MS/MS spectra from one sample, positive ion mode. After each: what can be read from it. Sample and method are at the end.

{"spectrumId": 1, "chargeState": "1+", "precursorMz": 283.1296, "mzs": [84.081,137.023,130.086,147.113,220.098], "intensities": [100,50,23,13,2], "label": ["C5H10N+","C7H5O3+","C6H12NO2+","C6H15N2O2+",""]}
Annotation: C13H19N2O5+; most likely C13H18N2O5 as [M+H]+. No structure assigned. It comes off at 137 s.
Structure candidates for C13H18N2O5 [M+H]+, most likely first: 6-amino-2-[(2,3-dihydroxybenzoyl)amino]hexanoic acid, NCCCCC(NC(=O)c1cccc(O)c1O)C(=O)O, p=10%; 2-amino-6-[(2,3-dihydroxybenzoyl)amino]hexanoic acid, NC(CCCCNC(=O)c1cccc(O)c1O)C(=O)O, p=10%; not listed, p=80%

{"spectrumId": 2, "chargeState": "1+", "precursorMz": 535.2512, "mzs": [242.114,171.076,86.060,120.081,388.183,313.151,233.129,318.145,361.186,261.123,389.182,143.081,535.249,285.156,147.076,432.224,214.119,460.218,115.087,155.081,200.103,218.114], "intensities": [100,56,45,43,38,36,29,25,24,24,21,20,19,17,15,10,8,8,5,4,4,4], "label": ["C10H16N3O4+","C7H11N2O3+","C4H8NO+","C8H10N+","C15H26N5O7+","C13H21N4O5+","C13H17N2O2+","C16H20N3O4+","","C14H17N2O3+","C19H25N4O5+","C6H11N2O2+","C24H35N6O8+ (precursor)","C12H21N4O4+","C5H11N2O3+","C21H30N5O5+","C9H16N3O3+","C22H30N5O6+","C5H11N2O+","C7H11N2O2+","C8H14N3O3+","C8H16N3O4+"]}
Annotation: C24H35N6O8+; most likely C24H34N6O8 as [M+H]+. No structure assigned. It comes off at 136 s.
Structure candidates for C24H34N6O8 [M+H]+, most likely first: CC(NC(=O)CNC(=O)C1CC(O)CN1C(=O)C(N)Cc1ccccc1)C(=O)NC(C)C(=O)NCC(=O)O (in silico), p=21%; not listed, p=79%

{"spectrumId": 3, "chargeState": "1+", "precursorMz": 593.2573, "mzs": [258.109,389.168,201.087,171.077,219.098,132.066,86.060,371.157,462.199,177.103,143.082,434.204,120.081,240.098,230.114,188.104,315.131,145.061,276.120,444.189,308.159,173.092], "intensities": [100,83,49,45,29,27,26,19,16,15,13,12,12,8,8,8,4,4,4,3,3,3], "label": ["C10H16N3O5+","C15H25N4O8+","C8H13N2O4+","C7H11N2O3+","","C5H10NO3+","C4H8NO+","C15H23N4O7+","C21H28N5O7+","C10H13N2O+","C6H11N2O2+","C20H28N5O6+","C8H10N+","C10H14N3O4+","C9H16N3O4+","C7H14N3O3+","C12H19N4O6+","","","","",""]}
Annotation: C26H37N6O10+; most likely C26H36N6O10 as [M+H]+. No structure assigned. It comes off at 137 s.
Structure candidates for C26H36N6O10 [M+H]+, most likely first: NCC(=O)NC(Cc1ccccc1)C(=O)N1CC(O)CC1C(=O)NCC(=O)NC(CO)C(=O)N1CC(O)CC1C(=O)O (in silico), p=21%; not listed, p=79%

{"spectrumId": 4, "chargeState": "1+", "precursorMz": 373.2089, "mzs": [86.096,132.066,86.060,129.066,245.151,101.071,68.049,242.151], "intensities": [100,90,16,3,3,3,3,2], "label": ["C5H12N+","C5H10NO3+","C4H8NO+","","","","",""]}
Annotation: C16H29N4O6+; most likely C16H28N4O6 as [M+H]+. No structure assigned. Likely class: Polypeptides. It comes off at 138 s.
Structure candidates for C16H28N4O6 [M+H]+, most likely first: CC(C)CC(NC(=O)CNC(=O)C(C)N)C(=O)N1CC(O)CC1C(=O)O (in silico), p=18%; not listed, p=82%

{"spectrumId": 5, "chargeState": "1+", "precursorMz": 456.2573, "mzs": [86.096,70.065,175.119,158.093,456.259,115.087,116.071,155.082,127.087,254.151,189.087,112.087,156.113,169.134,86.060,132.066,255.146,271.178,197.129,155.118,113.071,203.104], "intensities": [100,79,68,67,61,32,30,20,19,18,17,15,13,13,11,10,9,9,8,7,5,5], "label": ["C5H12N+","C4H8N+","C6H15N4O2+","C6H12N3O2+","C19H34N7O6+ (precursor)","C5H11N2O+","C5H10NO2+","C7H11N2O2+","C6H11N2O+","","C7H13N2O4+","C5H10N3+","C7H14N3O+","C9H17N2O+","C4H8NO+","C5H10NO3+","C11H19N4O3+","","C10H17N2O2+","C8H15N2O+","C5H9N2O+","C9H11N6+"]}
Annotation: C19H34N7O6+; most likely C19H33N7O6 as [M+H]+. No structure assigned. It comes off at 136 s.

{"spectrumId": 6, "chargeState": "1+", "precursorMz": 496.2883, "mzs": [212.140,269.161,70.065,127.087,115.086,155.081,72.081,229.119,251.150,286.140,368.229,183.149,496.283,110.071,140.068,86.096,132.066,266.124,354.214], "intensities": [100,53,48,34,26,19,18,13,9,8,8,6,6,5,3,2,2,2,2], "label": ["C10H18N3O2+","C12H21N4O3+","C4H8N+","C6H11N2O+","C5H11N2O+","C7H11N2O2+","C4H10N+","C10H17N2O4+","C12H19N4O2+","C12H20N3O5+","C17H30N5O4+","C10H19N2O+","C22H38N7O6+ (precursor)","C5H8N3+","","","","",""]}
Annotation: C22H38N7O6+; most likely C22H37N7O6 as [M+H]+. No structure assigned. It comes off at 137 s.

{"spectrumId": 7, "chargeState": "1+", "precursorMz": 550.2514, "mzs": [272.125,86.060,419.193,132.066,171.077,120.081,215.103,261.124,233.129,254.114,550.253,391.198,403.183,401.183,385.172,244.130,318.145,176.107,228.098,143.082,226.119,374.172], "intensities": [100,56,52,51,51,49,39,31,30,26,25,23,19,19,19,18,17,13,13,12,10,9], "label": ["C11H18N3O5+","C4H8NO+","C20H27N4O6+","C5H10NO3+","C7H11N2O3+","C8H10N+","C9H15N2O4+","C14H17N2O3+","C13H17N2O2+","C11H16N3O4+","C25H36N5O9+ (precursor)","C19H27N4O5+","C16H27N4O8+","C20H25N4O5+","C16H25N4O7+","C10H18N3O4+","C16H20N3O4+","C11H14NO+","C9H14N3O4+","C6H11N2O2+","C10H16N3O3+","C19H24N3O5+"]}
Annotation: C25H36N5O9+; most likely C25H35N5O9 as [M+H]+. No structure assigned. It comes off at 140 s.

{"spectrumId": 8, "chargeState": "1+", "precursorMz": 361.1718, "mzs": [86.060,70.065,72.080,325.176,143.081,184.097,81.033,202.107,171.076,74.060,86.096,200.128,166.086,173.092,230.114,229.155,142.086,191.102,148.075,159.076,164.106,175.119], "intensities": [100,80,65,62,52,51,51,46,45,39,39,36,32,23,21,19,18,16,14,14,14,13], "label": ["C4H8NO+","C4H8N+","C4H10N+","","C6H11N2O2+","C9H14NO3+","C5H5O+","C9H16NO4+","C7H11N2O3+","C3H8NO+","C5H12N+","C10H18NO3+","C9H12NO2+","C7H13N2O3+","C9H16N3O4+","C11H21N2O3+","C7H12NO2+","C7H15N2O4+","C9H10NO+","C6H11N2O3+","C10H14NO+","C6H15N4O2+"]}
Annotation: C14H25N4O7+; most likely C14H24N4O7 as [M+H]+. No structure assigned. It comes off at 139 s.
Structure candidates for C14H24N4O7 [M+H]+, most likely first: CC(NC(=O)C(NC(=O)CNC(=O)C1CC(O)CN1)C(C)O)C(=O)O (in silico), p=18%; not listed, p=82%

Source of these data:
Organism: Burkholderia
Instrument: Orbitrap ID-X
Study design: Lasso peptide biosynthetic gene clusters were expressed in heterologous hosts (Burkholderia, Escherichia coli, Streptomyces coelicolor). Cultures were grown in different media and extracted with several methods, with empty-vector strains as controls.
Preparation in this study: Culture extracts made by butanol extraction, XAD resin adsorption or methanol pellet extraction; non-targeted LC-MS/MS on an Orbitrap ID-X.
Method: Orbitrap ID-X LC-MS/MS
Extract: butanol
Medium: 2S4G
Project: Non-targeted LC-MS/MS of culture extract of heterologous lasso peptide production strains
